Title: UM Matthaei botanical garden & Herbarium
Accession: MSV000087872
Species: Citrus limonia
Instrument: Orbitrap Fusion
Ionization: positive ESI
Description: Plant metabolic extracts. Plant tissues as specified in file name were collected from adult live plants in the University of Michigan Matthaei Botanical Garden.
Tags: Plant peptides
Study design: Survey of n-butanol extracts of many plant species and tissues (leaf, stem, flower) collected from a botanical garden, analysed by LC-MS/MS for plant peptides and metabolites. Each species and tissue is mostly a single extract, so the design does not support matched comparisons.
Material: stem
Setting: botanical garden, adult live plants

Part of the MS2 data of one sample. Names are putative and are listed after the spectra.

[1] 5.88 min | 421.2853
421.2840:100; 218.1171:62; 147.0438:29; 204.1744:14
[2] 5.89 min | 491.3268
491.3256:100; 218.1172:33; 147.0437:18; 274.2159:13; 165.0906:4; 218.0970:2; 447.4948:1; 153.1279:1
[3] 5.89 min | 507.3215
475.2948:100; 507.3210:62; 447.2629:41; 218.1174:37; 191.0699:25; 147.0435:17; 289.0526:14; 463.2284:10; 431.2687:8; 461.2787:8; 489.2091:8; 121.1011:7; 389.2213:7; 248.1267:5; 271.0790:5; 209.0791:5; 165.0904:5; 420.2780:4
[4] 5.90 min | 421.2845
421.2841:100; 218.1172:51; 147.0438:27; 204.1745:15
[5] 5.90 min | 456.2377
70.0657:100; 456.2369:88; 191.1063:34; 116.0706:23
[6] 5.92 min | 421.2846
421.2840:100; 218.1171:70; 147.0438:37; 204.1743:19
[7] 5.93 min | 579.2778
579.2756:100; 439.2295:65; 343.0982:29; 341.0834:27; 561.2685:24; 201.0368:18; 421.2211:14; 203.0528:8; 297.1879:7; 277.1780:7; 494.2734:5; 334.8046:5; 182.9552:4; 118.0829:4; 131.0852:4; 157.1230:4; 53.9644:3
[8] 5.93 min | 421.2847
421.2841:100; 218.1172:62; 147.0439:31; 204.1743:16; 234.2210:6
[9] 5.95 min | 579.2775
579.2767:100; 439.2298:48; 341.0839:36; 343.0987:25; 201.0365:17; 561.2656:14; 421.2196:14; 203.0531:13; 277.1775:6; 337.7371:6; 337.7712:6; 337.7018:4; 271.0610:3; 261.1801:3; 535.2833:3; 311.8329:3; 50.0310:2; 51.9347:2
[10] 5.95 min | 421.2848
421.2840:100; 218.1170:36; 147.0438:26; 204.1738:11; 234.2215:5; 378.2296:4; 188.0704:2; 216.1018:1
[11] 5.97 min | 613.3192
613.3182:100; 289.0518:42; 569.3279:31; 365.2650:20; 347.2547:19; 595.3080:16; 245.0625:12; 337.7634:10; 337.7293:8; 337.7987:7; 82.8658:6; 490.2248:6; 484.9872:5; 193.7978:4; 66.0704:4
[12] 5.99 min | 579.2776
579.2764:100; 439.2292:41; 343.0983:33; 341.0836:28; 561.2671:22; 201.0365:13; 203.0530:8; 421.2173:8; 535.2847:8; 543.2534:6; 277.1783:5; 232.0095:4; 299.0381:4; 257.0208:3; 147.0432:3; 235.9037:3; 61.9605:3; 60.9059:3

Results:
1 (421.2853): Ion formula C27H37N2O2+; adduct and structure open.
Fragment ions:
421.2840 C27H37N2O2+ (precursor)
218.1171 C13H16NO2+
204.1744 C14H22N+
147.0438 C9H7O2+
2 (491.3268): Not annotated.
3 (507.3215): Unassigned.
4 (421.2845): Ion formula C27H37N2O2+; adduct and structure open. Estimated probability 0.99.
Fragment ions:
421.2841 C27H37N2O2+ (precursor)
218.1172 C13H16NO2+
204.1745 C14H22N+
147.0438 C9H7O2+
5 (456.2377): Ion formula probably C26H34NO6+.
Fragment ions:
456.2369 C26H34NO6+ (precursor)
191.1063 C12H15O2+
116.0706 C5H10NO2+
70.0657 C4H8N+
6 (421.2846): Ion formula C27H37N2O2+; adduct and structure open.
Fragment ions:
421.2840 C27H37N2O2+ (precursor)
218.1171 C13H16NO2+
204.1743 C14H22N+
147.0438 C9H7O2+
7 (579.2778): Ion C28H44NaO11+, likely [M+Na]+ of C28H44O11; structure open. Estimated probability 0.95.
Fragment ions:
579.2756 C28H44NaO11+ (precursor)
561.2685 C28H42NaO10+
439.2295 C21H36NaO8+
277.1780 C15H26NaO3+
203.0528 C6H12NaO6+
201.0368 C6H10NaO6+
157.1230 C9H17O2+
131.0852 C10H11+
8 (421.2847): Ion formula C27H37N2O2+; adduct and structure open.
Fragment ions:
421.2841 C27H37N2O2+ (precursor)
234.2210 C16H28N+
218.1172 C13H16NO2+
204.1743 C14H22N+
147.0439 C9H7O2+
9 (579.2775): Ion C28H44NaO11+, likely [M+Na]+ of C28H44O11; structure open. Estimated probability 0.96.
Fragment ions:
579.2767 C28H44NaO11+ (precursor)
439.2298 C21H36NaO8+
421.2196 C21H34NaO7+
341.0839 C13H18NaO9+
277.1775 C15H26NaO3+
271.0610 C15H11O5+
203.0531 C6H12NaO6+
201.0365 C6H10NaO6+
10 (421.2848): Ion formula C27H37N2O2+; adduct and structure open. Estimated probability 0.99.
Fragment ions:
421.2840 C27H37N2O2+ (precursor)
378.2296 C24H30N2O2+•
234.2215 C16H28N+
218.1170 C13H16NO2+
216.1018 C13H14NO2+
188.0704 C11H10NO2+
147.0438 C9H7O2+
11 (613.3192): Unassigned.
12 (579.2776): Ion C28H44NaO11+, likely [M+Na]+ of C28H44O11; structure open.
Fragment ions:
579.2764 C28H44NaO11+ (precursor)
561.2671 C28H42NaO10+
439.2292 C21H36NaO8+
341.0836 C13H18NaO9+
299.0381 C10H12NaO9+
277.1783 C15H26NaO3+
203.0530 C6H12NaO6+
201.0365 C6H10NaO6+
147.0432 C9H7O2+
